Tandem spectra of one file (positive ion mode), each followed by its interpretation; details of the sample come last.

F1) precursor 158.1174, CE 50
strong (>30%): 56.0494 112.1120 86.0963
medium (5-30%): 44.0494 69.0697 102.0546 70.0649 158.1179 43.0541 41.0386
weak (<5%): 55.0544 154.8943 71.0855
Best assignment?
The ion is C8H16NO2+. Class: Carboxylic acids and derivatives. Retention 0.9 min.
Fragment ions: 158.1179 precursor; 112.1120 C7H14N+ (CH2O2 lost); 102.0546 C4H8NO2+ (C4H8 lost); 86.0963 C5H12N+ (C3H4O2 lost); 70.0649 C4H8N+ (C4H8O2 lost); 69.0697 C5H9+ (C3H7NO2 lost); 56.0494 C3H6N+ (C5H10O2 lost); 55.0544 C4H7+ (C4H9NO2 lost); 44.0494 C2H6N+ (C6H10O2 lost); 43.0541 C3H7+ (C5H9NO2 lost); 41.0386 C3H5+ (C5H11NO2 lost)

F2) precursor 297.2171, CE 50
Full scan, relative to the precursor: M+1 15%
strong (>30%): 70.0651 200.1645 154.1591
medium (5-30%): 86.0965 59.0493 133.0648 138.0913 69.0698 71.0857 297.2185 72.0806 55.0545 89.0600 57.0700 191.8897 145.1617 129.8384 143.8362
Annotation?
The ion is C16H29N2O3+. Class: Carboxylic acids and derivatives. Retention 0.8 min.
Fragment ions: 297.2185 precursor; 200.1645 C11H22NO2+ (C5H7NO lost); 154.1591 C10H20N+ (C6H9NO3 lost); 138.0913 C8H12NO+ (C8H17NO2 lost); 133.0648 C9H9O+ (C7H20N2O2 lost); 86.0965 C5H12N+; 72.0806 C4H10N+; 71.0857 C5H11+; 70.0651 C4H8N+; 69.0698 C5H9+; 59.0493 C3H7O+; 57.0700 C4H9+; 55.0545 C4H7+

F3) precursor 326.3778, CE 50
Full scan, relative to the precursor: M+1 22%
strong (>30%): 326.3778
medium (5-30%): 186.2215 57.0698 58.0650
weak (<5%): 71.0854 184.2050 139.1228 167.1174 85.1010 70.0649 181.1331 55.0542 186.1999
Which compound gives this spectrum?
The ion is C22H48N+. Class: Organonitrogen compounds. Retention 0.8 min.
Fragment ions: 326.3778 precursor; 186.2215 C12H28N+ (C10H20 lost); 184.2050 C12H26N+ (C10H22 lost); 85.1010 C6H13+; 71.0854 C5H11+; 58.0650 C3H8N+; 57.0698 C4H9+

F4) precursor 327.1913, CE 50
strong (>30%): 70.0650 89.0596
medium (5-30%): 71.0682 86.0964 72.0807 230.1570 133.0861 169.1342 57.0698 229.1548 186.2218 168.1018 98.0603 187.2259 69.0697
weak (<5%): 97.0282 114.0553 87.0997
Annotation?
Likely formula C16H26N2O5 ([M+H]+, ion C16H27N2O5+). Retention 0.8 min.
Fragment ions: 229.1548 C11H21N2O3+ (C5H6O2 lost); 169.1342 C9H17N2O+ (C7H10O4 lost); 168.1018 C9H14NO2+ (C7H13NO3 lost); 133.0861 C6H13O3+ (C10H14N2O2 lost); 114.0553 C5H8NO2+; 98.0603 C5H8NO+; 97.0282 C5H5O2+; 89.0596 C4H9O2+; 86.0964 C5H12N+; 72.0807 C4H10N+; 70.0650 C4H8N+; 69.0697 C5H9+; 57.0698 C4H9+

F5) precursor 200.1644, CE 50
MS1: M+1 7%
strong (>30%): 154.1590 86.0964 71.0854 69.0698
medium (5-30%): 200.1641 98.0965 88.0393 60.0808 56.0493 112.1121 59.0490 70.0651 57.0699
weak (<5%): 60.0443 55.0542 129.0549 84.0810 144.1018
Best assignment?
The ion is C11H22NO2+. May be an in-source fragment of F2. Retention 0.8 min.
Fragment ions: 200.1641 precursor; 154.1590 C10H20N+ (CH2O2 lost); 112.1121 C7H14N+ (C4H8O2 lost); 98.0965 C6H12N+ (C5H10O2 lost); 88.0393 C3H6NO2+ (C8H16 lost); 86.0964 C5H12N+ (C6H10O2 lost); 71.0854 C5H11+ (C6H11NO2 lost); 70.0651 C4H8N+ (C7H14O2 lost); 69.0698 C5H9+ (C6H13NO2 lost); 60.0808 C3H10N+ (C8H12O2 lost); 60.0443 C2H6NO+ (C9H16O lost); 59.0490 C3H7O+ (C8H15NO lost); 57.0699 C4H9+ (C7H13NO2 lost); 56.0493 C3H6N+ (C8H16O2 lost); 55.0542 C4H7+ (C7H15NO2 lost)

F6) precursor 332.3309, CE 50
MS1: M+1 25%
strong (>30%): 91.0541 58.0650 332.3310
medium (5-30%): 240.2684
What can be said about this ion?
The ion is C23H42N+. Class: Benzene and substituted derivatives. Retention 0.8 min.
Fragment ions: 332.3310 precursor; 240.2684 C16H34N+ (C7H8 lost); 91.0541 C7H7+; 58.0650 C3H8N+

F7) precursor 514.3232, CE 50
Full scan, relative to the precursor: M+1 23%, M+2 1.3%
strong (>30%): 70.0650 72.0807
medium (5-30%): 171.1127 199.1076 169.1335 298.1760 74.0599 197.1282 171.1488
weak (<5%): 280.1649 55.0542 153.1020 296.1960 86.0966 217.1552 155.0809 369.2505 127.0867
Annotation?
Likely formula C24H43N5O7 ([M+H]+, ion C24H44N5O7+). Class: Polypeptides. Retention 0.9 min.
Fragment ions: 298.1760 C14H24N3O4+; 280.1649 C14H22N3O3+; 199.1076 C9H15N2O3+; 197.1282 C10H17N2O2+; 171.1488 C9H19N2O+; 171.1127 C8H15N2O2+; 169.1335 C9H17N2O+; 74.0599 C3H8NO+; 72.0807 C4H10N+; 70.0650 C4H8N+
Structure candidates for C24H43N5O7 [M+H]+, most likely first: CC(C)C(NC(=O)C(NC(=O)C(NC(=O)C1CCCN1C(=O)C(N)C(C)O)C(C)C)C(C)C)C(=O)O (in silico) (22%); not listed (78%)

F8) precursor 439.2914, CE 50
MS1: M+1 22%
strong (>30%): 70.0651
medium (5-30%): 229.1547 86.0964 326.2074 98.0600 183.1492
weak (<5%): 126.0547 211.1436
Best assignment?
Likely formula C22H38N4O5 ([M+H]+, ion C22H39N4O5+). Class: Polypeptides. Retention 0.8 min.
Fragment ions: 326.2074 C16H28N3O4+ (C6H11NO lost); 229.1547 C11H21N2O3+; 183.1492 C10H19N2O+; 98.0600 C5H8NO+; 86.0964 C5H12N+; 70.0651 C4H8N+
Structure candidates for C22H38N4O5 [M+H]+, most likely first: CC(C)CC(N)C(=O)N1CCCC1C(=O)N1CCCC1C(=O)NC(CC(C)C)C(=O)O (4%); CCC(C)C(NC(=O)C1CCCN1C(=O)C1CCCN1C(=O)C(N)CC(C)C)C(=O)O (in silico) (4%); CCC(C)C(N)C(=O)N1CCCC1C(=O)N1CCCC1C(=O)NC(C(=O)O)C(C)CC (in silico) (3%); CCC(C)C(N)C(=O)N1CCCC1C(=O)N1CCCC1C(=O)NC(CC(C)C)C(=O)O (in silico) (3%); not listed (86%)

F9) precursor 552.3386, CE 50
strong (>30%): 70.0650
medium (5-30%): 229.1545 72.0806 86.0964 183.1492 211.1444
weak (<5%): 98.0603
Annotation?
The ion is C27H46N5O7+. Retention 0.9 min.
Fragment ions: 229.1545 C11H21N2O3+; 211.1444 C11H19N2O2+; 183.1492 C10H19N2O+; 86.0964 C5H12N+; 72.0806 C4H10N+; 70.0650 C4H8N+

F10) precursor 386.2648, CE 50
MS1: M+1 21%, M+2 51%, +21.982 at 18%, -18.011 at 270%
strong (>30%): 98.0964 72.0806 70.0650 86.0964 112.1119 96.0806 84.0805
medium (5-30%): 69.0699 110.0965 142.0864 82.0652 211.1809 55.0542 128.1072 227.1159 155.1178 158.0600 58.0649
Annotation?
The ion is C19H36N3O5+. Another ion of the same compound would help confirm this. Retention 0.8 min.
Fragment ions: 227.1159 C11H17NO4+•; 211.1809 C12H23N2O+ (C7H13NO4 lost); 158.0600 C10H8NO+; 155.1178 C8H15N2O+; 142.0864 C7H12NO2+; 128.1072 C7H14NO+; 112.1119 C7H14N+; 110.0965 C7H12N+; 98.0964 C6H12N+; 96.0806 C6H10N+; 86.0964 C5H12N+; 84.0805 C5H10N+; 82.0652 C5H8N+; 72.0806 C4H10N+; 70.0650 C4H8N+; 69.0699 C5H9+; 58.0649 C3H8N+; 55.0542 C4H7+

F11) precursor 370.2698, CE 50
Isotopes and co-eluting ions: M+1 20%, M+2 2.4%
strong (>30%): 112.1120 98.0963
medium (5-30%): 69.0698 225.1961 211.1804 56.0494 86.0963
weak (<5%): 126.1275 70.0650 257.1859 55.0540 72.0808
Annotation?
Likely formula C19H35N3O4 ([M+H]+, ion C19H36N3O4+). Retention 0.8 min.
Fragment ions: 225.1961 C13H25N2O+ (C6H11NO3 lost); 211.1804 C12H23N2O+ (C7H13NO3 lost); 126.1275 C8H16N+; 112.1120 C7H14N+; 98.0963 C6H12N+; 86.0963 C5H12N+; 69.0698 C5H9+; 56.0494 C3H6N+

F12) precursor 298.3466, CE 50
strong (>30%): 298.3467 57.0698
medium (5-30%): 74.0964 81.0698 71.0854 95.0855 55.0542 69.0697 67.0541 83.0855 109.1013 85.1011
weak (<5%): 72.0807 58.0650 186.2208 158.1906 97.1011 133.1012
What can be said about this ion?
The ion is C20H44N+. Retention 0.8 min.
Fragment ions: 298.3467 precursor; 186.2208 C12H28N+ (C8H16 lost); 158.1906 C10H24N+ (C10H20 lost); 97.1011 C7H13+; 85.1011 C6H13+; 83.0855 C6H11+; 74.0964 C4H12N+; 72.0807 C4H10N+; 71.0854 C5H11+; 69.0697 C5H9+; 58.0650 C3H8N+; 57.0698 C4H9+; 55.0542 C4H7+
Structure candidates for C20H44N [M]+, most likely first: Ethyl-hexadecyl-dimethylammonium, CCCCCCCCCCCCCCCC[N+](C)(C)CC (15%); not listed (85%)

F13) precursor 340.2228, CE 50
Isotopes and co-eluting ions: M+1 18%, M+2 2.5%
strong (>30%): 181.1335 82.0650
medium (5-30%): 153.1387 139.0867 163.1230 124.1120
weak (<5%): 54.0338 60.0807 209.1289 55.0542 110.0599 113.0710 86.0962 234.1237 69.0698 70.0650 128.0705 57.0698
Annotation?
Tentative composition C17H30N3O4+. Class: Carboxylic acids and derivatives. Retention 0.8 min.
Fragment ions: 209.1289 C11H17N2O2+ (C6H13NO2 lost); 181.1335 C10H17N2O+ (C7H13NO3 lost); 163.1230 C10H15N2+ (C7H15NO4 lost); 153.1387 C9H17N2+ (C8H13NO4 lost); 139.0867 C7H11N2O+; 124.1120 C8H14N+; 82.0650 C5H8N+; 60.0807 C3H10N+; 54.0338 C3H4N+

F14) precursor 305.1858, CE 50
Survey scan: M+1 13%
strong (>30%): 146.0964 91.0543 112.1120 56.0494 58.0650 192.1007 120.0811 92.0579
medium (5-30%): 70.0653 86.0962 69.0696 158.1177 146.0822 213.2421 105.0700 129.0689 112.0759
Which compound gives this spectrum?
Tentative composition C17H25N2O3+. Class: Carboxylic acids and derivatives. Retention 0.9 min.
Fragment ions: 158.1177 C8H16NO2+ (C9H9NO lost); 146.0964 C10H12N+ (C7H13NO3 lost); 129.0689 C10H9+ (C7H16N2O3 lost); 120.0811 C8H10N+ (C9H15NO3 lost); 112.1120 C7H14N+ (C10H11NO3 lost); 112.0759 C6H10NO+ (C11H15NO2 lost); 105.0700 C8H9+; 91.0543 C7H7+; 86.0962 C5H12N+; 70.0653 C4H8N+; 69.0696 C5H9+; 58.0650 C3H8N+; 56.0494 C3H6N+
Structure candidates, most likely first: Ethylaminobenzylmethylcarbonyl group, CCCCC(C(=O)O)N1CCNC(Cc2ccccc2)C1=O as [M+H]+ (22%); CC(C)CC(NCCNC(Cc1ccccc1)C(=O)O)C(=O)O as [M+H-H2O]+ (in silico) (4%); not listed (74%)

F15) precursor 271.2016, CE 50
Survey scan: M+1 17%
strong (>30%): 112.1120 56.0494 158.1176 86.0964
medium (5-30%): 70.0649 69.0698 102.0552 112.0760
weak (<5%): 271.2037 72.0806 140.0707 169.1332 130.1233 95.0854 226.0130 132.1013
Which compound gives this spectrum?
Likely formula C14H26N2O3 ([M+H]+, ion C14H27N2O3+). Class: Carboxylic acids and derivatives. Retention 0.8 min.
Fragment ions: 271.2037 precursor; 158.1176 C8H16NO2+ (C6H11NO lost); 140.0707 C7H10NO2+ (C7H17NO lost); 112.1120 C7H14N+ (C7H13NO3 lost); 112.0760 C6H10NO+ (C8H17NO2 lost); 102.0552 C4H8NO2+ (C10H19NO lost); 86.0964 C5H12N+ (C9H15NO3 lost); 72.0806 C4H10N+ (C10H17NO3 lost); 70.0649 C4H8N+; 69.0698 C5H9+; 56.0494 C3H6N+

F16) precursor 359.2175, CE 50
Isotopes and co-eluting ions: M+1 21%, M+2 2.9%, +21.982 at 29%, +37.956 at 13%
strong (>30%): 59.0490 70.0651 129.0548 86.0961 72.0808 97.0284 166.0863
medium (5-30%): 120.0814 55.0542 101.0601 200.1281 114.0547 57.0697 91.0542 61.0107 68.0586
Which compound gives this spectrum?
Likely formula C17H30N2O6 ([M+H]+, ion C17H31N2O6+). Class: Carboxylic acids and derivatives. Retention 0.8 min.
Fragment ions: 200.1281 C10H18NO3+ (C7H13NO3 lost); 166.0863 C9H12NO2+ (C8H19NO4 lost); 129.0548 C6H9O3+; 120.0814 C8H10N+; 114.0547 C5H8NO2+; 101.0601 C5H9O2+; 97.0284 C5H5O2+; 91.0542 C7H7+; 86.0961 C5H12N+; 72.0808 C4H10N+; 70.0651 C4H8N+; 59.0490 C3H7O+; 57.0697 C4H9+; 55.0542 C4H7+

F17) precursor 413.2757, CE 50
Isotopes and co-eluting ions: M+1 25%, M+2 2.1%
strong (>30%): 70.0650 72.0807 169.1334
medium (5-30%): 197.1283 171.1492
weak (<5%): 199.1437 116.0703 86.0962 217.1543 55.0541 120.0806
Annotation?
Likely formula C20H36N4O5 ([M+H]+, ion C20H37N4O5+). Class: Polypeptides. Retention 0.9 min.
Fragment ions: 199.1437 C10H19N2O2+; 197.1283 C10H17N2O2+; 171.1492 C9H19N2O+; 169.1334 C9H17N2O+; 116.0703 C5H10NO2+; 72.0807 C4H10N+; 70.0650 C4H8N+
Structure candidates for C20H36N4O5 [M+H]+, most likely first: CC(C)C(NC(=O)C(NC(=O)C(NC(=O)C1CCCN1)C(C)C)C(C)C)C(=O)O (in silico) (20%); not listed (80%)

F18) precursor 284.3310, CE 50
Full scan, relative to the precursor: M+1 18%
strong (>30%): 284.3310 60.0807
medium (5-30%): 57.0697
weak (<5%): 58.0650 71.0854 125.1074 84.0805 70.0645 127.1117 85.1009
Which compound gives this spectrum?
Likely formula C19H42N ([M]+, ion C19H42N+). Class: Organonitrogen compounds. Retention 0.8 min.
Fragment ions: 284.3310 precursor; 71.0854 C5H11+; 60.0807 C3H10N+; 58.0650 C3H8N+; 57.0697 C4H9+
Structure candidates for C19H42N [M]+, most likely first: cetrimonium, CCCCCCCCCCCCCCCC[N+](C)(C)C (18%); not listed (82%)

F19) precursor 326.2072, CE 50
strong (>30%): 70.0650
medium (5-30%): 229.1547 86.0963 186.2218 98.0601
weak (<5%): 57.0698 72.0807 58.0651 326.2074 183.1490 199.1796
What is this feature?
Likely formula C16H27N3O4 ([M+H]+, ion C16H28N3O4+). Retention 0.8 min.
Fragment ions: 326.2074 precursor; 229.1547 C11H21N2O3+ (C5H7NO lost); 98.0601 C5H8NO+; 86.0963 C5H12N+; 72.0807 C4H10N+; 70.0650 C4H8N+; 57.0698 C4H9+
Structure candidates for C16H27N3O4 [M+H]+, most likely first: Pro-Ile-Pro, CCC(C)C(NC(=O)C1CCCN1)C(=O)N1CCCC1C(=O)O (15%); Ile-Pro-Pro, CCC(C)C(N)C(=O)N1CCCC1C(=O)N1CCCC1C(=O)O (8%); Pro-Leu-Pro, CC(C)CC(NC(=O)C1CCCN1)C(=O)N1CCCC1C(=O)O (7%); not listed (70%)

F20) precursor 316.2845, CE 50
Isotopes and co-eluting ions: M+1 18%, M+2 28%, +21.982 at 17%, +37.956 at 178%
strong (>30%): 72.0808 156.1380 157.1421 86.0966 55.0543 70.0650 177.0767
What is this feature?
The ion is C18H38NO3+. Retention 0.8 min.
Fragment ions: 156.1380 C9H18NO+ (C9H20O2 lost); 86.0966 C5H12N+; 72.0808 C4H10N+; 70.0650 C4H8N+; 55.0543 C4H7+

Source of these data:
Sample origin: Escherichia coli
Mass spectrometer: Thermo Orbitrap Exploris 240
Sample metadata: time: 0 h; strain: clinical isolate; dose: 4x MIC; material: culture supernatant
Dataset: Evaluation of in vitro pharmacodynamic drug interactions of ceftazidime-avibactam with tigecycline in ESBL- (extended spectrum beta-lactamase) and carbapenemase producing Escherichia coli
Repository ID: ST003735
